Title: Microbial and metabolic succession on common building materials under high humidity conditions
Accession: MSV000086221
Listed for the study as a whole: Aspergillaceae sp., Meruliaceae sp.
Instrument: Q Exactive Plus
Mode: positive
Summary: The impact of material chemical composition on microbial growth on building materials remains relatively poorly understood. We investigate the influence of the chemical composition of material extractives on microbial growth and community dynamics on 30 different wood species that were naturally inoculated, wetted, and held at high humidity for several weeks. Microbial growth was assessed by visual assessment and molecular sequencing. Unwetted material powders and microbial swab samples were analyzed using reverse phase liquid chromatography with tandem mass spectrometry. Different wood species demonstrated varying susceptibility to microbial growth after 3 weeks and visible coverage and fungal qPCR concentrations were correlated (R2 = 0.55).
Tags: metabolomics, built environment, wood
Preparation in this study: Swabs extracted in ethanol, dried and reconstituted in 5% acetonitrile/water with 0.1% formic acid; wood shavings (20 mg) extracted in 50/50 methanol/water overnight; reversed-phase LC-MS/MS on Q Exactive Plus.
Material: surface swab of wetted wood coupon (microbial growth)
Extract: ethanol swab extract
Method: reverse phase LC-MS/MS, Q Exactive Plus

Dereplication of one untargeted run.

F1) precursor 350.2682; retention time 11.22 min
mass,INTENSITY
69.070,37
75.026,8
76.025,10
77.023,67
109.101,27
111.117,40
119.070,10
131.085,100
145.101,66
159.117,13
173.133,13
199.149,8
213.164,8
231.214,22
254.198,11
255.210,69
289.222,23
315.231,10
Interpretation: Ion C21H36NO3+, likely [M+NH4]+ of C21H32O3; structure open.
Annotated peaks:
  315.231 = C21H31O2+ loss of H2O + NH3
  255.210 = C19H27+ loss of C2H9NO3
  173.133 = C13H17+ loss of C8H19NO3
  159.117 = C12H15+ loss of C9H21NO3
  145.101 = C11H13+
  131.085 = C10H11+
  119.070 = C5H11O3+
  111.117 = C8H15+
  109.101 = C8H13+
  77.023 = C2H5O3+
  69.070 = C5H9+

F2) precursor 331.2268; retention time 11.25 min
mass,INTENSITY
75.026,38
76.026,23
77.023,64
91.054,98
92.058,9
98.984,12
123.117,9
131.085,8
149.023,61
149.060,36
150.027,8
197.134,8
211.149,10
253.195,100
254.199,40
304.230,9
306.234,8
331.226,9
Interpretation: The ion is C21H31O3+.
Annotated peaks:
  331.226 = C21H31O3+ (precursor)
  253.195 = C19H25+ loss of C2H6O3
  149.060 = C9H9O2+ loss of C12H22O
  149.023 = C8H5O3+ loss of C13H26
  131.085 = C10H11+
  123.117 = C9H15+
  91.054 = C7H7+
  77.023 = C2H5O3+

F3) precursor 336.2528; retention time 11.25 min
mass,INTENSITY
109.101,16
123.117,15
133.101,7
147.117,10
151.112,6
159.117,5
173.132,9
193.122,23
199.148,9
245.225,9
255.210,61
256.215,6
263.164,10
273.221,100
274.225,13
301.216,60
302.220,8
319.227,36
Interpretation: The ion is C20H34NO3+.
Annotated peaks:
  319.227 = C20H31O3+ loss of NH3
  301.216 = C20H29O2+ loss of H2O + NH3
  273.221 = C19H29O+ loss of CH5NO2
  263.164 = C16H23O3+ loss of C4H11N
  255.210 = C19H27+ loss of CH7NO3
  245.225 = C18H29+ loss of C2H5NO3
  193.122 = C12H17O2+ loss of C8H17NO
  173.132 = C13H17+ loss of C7H17NO3
  159.117 = C12H15+ loss of C8H19NO3
  151.112 = C10H15O+ loss of C10H19NO2
  147.117 = C11H15+ loss of C9H19NO3
  133.101 = C10H13+
  123.117 = C9H15+
  109.101 = C8H13+

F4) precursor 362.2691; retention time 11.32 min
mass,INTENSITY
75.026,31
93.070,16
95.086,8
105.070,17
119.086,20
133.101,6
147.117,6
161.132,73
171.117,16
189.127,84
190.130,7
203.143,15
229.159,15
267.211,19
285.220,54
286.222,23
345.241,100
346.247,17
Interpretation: The ion is C22H36NO3+.
Annotated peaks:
  345.241 = C22H33O3+ loss of NH3
  285.220 = C20H29O+ loss of C2H7NO2
  267.211 = C20H27+ loss of C2H9NO3
  229.159 = C16H21O+ loss of C6H15NO2
  203.143 = C14H19O+ loss of C8H17NO2
  189.127 = C13H17O+ loss of C9H19NO2
  171.117 = C13H15+ loss of C9H21NO3
  161.132 = C12H17+
  147.117 = C11H15+
  133.101 = C10H13+
  119.086 = C9H11+
  105.070 = C8H9+
  95.086 = C7H11+
  93.070 = C7H9+

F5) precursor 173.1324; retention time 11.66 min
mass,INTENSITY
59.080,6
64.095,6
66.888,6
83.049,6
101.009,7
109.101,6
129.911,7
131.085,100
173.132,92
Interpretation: The ion is C13H17+.
Annotated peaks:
  173.132 = C13H17+ (precursor)
  131.085 = C10H11+ loss of C3H6
  109.101 = C8H13+ loss of C5H4

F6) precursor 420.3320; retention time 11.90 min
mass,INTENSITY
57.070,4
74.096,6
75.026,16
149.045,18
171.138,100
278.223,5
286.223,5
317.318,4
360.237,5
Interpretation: Ion C22H46NO6+, likely [M+NH4]+ of C22H42O6; structure open.
Possible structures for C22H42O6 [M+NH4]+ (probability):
  Triethylene glycol bis(2-ethylhexanoate), CCCCC(CC)C(=O)OCCOCCOCCOC(=O)C(CC)CCCC (22%)
  2-[2-(2-octanoyloxyethoxy)ethoxy]ethyl octanoate, CCCCCCCC(=O)OCCOCCOCCOC(=O)CCCCCCC (4%)
  not listed (74%)
Annotated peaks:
  171.138 = C10H19O2+
  149.045 = C5H9O5+
  57.070 = C4H9+

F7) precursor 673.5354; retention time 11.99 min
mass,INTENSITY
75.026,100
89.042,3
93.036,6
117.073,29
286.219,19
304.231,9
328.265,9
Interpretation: Unassigned.

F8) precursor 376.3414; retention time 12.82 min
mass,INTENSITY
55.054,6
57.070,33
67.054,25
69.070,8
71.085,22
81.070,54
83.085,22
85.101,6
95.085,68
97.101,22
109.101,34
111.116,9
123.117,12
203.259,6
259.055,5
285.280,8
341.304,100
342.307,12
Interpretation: Level 3: C21H42O4 | [M+NH4]+ | MG 18:0 or isomer. Branching and the place of the chain on the backbone are not determined.
Annotated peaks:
  341.304 = C21H41O3+ loss of H2O + NH3
  285.280 = C18H37O2+ loss of C3H9NO2
  123.117 = C9H15+
  111.116 = C8H15+
  109.101 = C8H13+
  97.101 = C7H13+
  95.085 = C7H11+
  85.101 = C6H13+
  83.085 = C6H11+
  81.070 = C6H9+
  71.085 = C5H11+

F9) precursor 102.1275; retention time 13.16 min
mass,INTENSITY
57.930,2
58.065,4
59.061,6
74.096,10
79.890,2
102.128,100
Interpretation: Ion C6H16N+, likely [M+H]+ of C6H15N; structure open. Class: Organonitrogen compounds.
Possible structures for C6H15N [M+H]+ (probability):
  Triethylamine, CCN(CC)CC (41%)
  hexylamine, CCCCCCN (24%)
  not listed (35%)
Annotated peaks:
  102.128 = C6H16N+ (precursor)
  74.096 = C4H12N+ loss of C2H4
  58.065 = C3H8N+ loss of C3H8

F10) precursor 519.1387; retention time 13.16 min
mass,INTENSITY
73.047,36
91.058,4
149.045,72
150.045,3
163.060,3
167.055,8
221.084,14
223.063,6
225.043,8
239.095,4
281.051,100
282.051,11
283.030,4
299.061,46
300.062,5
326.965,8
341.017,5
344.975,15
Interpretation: Unassigned.

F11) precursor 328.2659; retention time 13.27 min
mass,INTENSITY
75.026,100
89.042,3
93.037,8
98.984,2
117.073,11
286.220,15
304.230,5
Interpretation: Formula C19H37NOS ([M+H]+), rings plus double bonds: 2. No structure assigned.
Annotated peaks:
  286.220 = C16H32NOS+ loss of C3H6
  117.073 = C6H13S+
  93.037 = C3H9OS+
  75.026 = C3H7S+

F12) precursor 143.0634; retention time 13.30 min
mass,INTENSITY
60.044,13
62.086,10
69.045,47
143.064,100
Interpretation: Ion C6H11N2S+, likely [M+H]+ of C6H10N2S; structure open.
Annotated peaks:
  143.064 = C6H11N2S+ (precursor)
  69.045 = C3H5N2+ loss of C3H6S
